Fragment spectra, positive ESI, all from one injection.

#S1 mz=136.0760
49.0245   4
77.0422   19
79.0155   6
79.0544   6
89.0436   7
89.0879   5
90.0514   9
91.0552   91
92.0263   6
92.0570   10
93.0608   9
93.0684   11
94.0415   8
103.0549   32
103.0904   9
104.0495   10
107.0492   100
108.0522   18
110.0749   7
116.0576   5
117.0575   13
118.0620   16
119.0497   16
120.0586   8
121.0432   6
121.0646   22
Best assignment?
Composition C8H10NO+; not identified further. Elutes at 0.6 min.
Assigned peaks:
- 119.0497 = C8H7O+ (NH3 lost)
- 117.0575 = C8H7N+•
- 107.0492 = C7H7O+ (CH3N lost)
- 104.0495 = C7H6N+ (CH4O lost)
- 91.0552 = C7H7+ (CH3NO lost)
- 79.0544 = C6H7+ (C2H3NO lost)

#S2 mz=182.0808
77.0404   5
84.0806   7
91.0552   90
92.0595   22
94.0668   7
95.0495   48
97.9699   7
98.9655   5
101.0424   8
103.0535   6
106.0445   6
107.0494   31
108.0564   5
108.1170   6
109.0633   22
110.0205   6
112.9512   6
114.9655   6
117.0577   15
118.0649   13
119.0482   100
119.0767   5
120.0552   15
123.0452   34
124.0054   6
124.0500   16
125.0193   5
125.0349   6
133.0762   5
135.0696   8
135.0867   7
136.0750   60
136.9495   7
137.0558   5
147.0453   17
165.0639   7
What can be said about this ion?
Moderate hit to Tyrosine, NC(Cc1ccc(O)cc1)C(=O)O; C9H11NO3 as [M+H]+. The formula is firmer than the structure. Elutes at 0.8 min.
Assigned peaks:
- 147.0453 = C9H7O2+ (H2O + NH3 lost)
- 136.0750 = C8H10NO+ (CH2O2 lost)
- 123.0452 = C7H7O2+ (C2H5NO lost)
- 119.0482 = C8H7O+ (CH5NO2 lost)
- 117.0577 = C8H7N+•
- 107.0494 = C7H7O+ (C2H5NO2 lost)
- 95.0495 = C6H7O+ (C3H5NO2 lost)
- 91.0552 = C7H7+ (C2H5NO3 lost)

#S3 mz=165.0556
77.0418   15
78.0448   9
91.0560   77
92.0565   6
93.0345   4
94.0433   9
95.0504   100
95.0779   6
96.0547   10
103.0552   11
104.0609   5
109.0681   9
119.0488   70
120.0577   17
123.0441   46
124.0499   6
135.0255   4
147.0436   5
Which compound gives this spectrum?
Composition C9H9O3+; not identified further. Elutes at 0.5 min.
Assigned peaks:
- 147.0436 = C9H7O2+ (H2O lost)
- 123.0441 = C7H7O2+ (C2H2O lost)
- 120.0577 = C8H8O+•
- 119.0488 = C8H7O+ (CH2O2 lost)
- 103.0552 = C8H7+ (CH2O3 lost)
- 95.0504 = C6H7O+ (C3H2O2 lost)
- 93.0345 = C6H5O+ (C3H4O2 lost)

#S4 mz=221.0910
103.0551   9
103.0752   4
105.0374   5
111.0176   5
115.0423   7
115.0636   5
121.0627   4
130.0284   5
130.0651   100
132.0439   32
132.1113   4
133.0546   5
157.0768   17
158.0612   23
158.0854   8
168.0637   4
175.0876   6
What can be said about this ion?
Tentative composition C11H13N2O3+. Elutes at 0.9 min.
Possible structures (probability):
- Indole-3-pyrubate, O=C(O)C(=O)Cc1c[nH]c2ccccc12 as [M+NH4]+ (30%)
- 2-hydroxy-tryptophan, NC(Cc1c(O)[nH]c2ccccc12)C(=O)O as [M+H]+ (11%)
- Oxindolylalanine, NC(CC1C(=O)Nc2ccccc21)C(=O)O as [M+H]+ (4%)
- Beta-Hydroxytryptophane, NC(C(=O)O)C(O)c1c[nH]c2ccccc12 as [M+H]+ (3%)
- none of these (52%)
Assigned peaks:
- 175.0876 = C10H11N2O+ (CH2O2 lost)
- 158.0612 = C10H8NO+ (CH5NO2 lost)
- 157.0768 = C10H9N2+ (CH2O2 + H2O lost)
- 132.0439 = C8H6NO+ (C3H7NO2 lost)
- 130.0651 = C9H8N+ (C2H5NO3 lost)
- 103.0551 = C8H7+

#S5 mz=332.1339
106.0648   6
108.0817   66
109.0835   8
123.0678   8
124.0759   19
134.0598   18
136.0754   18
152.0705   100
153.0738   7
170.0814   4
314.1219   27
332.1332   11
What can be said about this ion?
Composition C14H22NO8+; not identified further. Class: Pyridines and derivatives. Elutes at 0.6 min.
Assigned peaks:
- 332.1332 = precursor
- 314.1219 = C14H20NO7+ (H2O lost)
- 170.0814 = C8H12NO3+
- 152.0705 = C8H10NO2+
- 136.0754 = C8H10NO+
- 134.0598 = C8H8NO+
- 124.0759 = C7H10NO+
- 108.0817 = C7H10N+
- 106.0648 = C7H8N+

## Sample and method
Organism or sample type: Solanum tuberosum
Acquired on: maXis Impact
Preparation in this study: Potato samples processed by six cooking methods, extracted, 5 ul injected on C18 reversed-phase UHPLC, Bruker maXis Impact, positive-mode LC-MS/MS.
Sample: flesh color: Red; strain: All Red; method: C18 reversed-phase, positive polarity, maXis Impact; treatment: Microwaved; material: potato tuber
Project: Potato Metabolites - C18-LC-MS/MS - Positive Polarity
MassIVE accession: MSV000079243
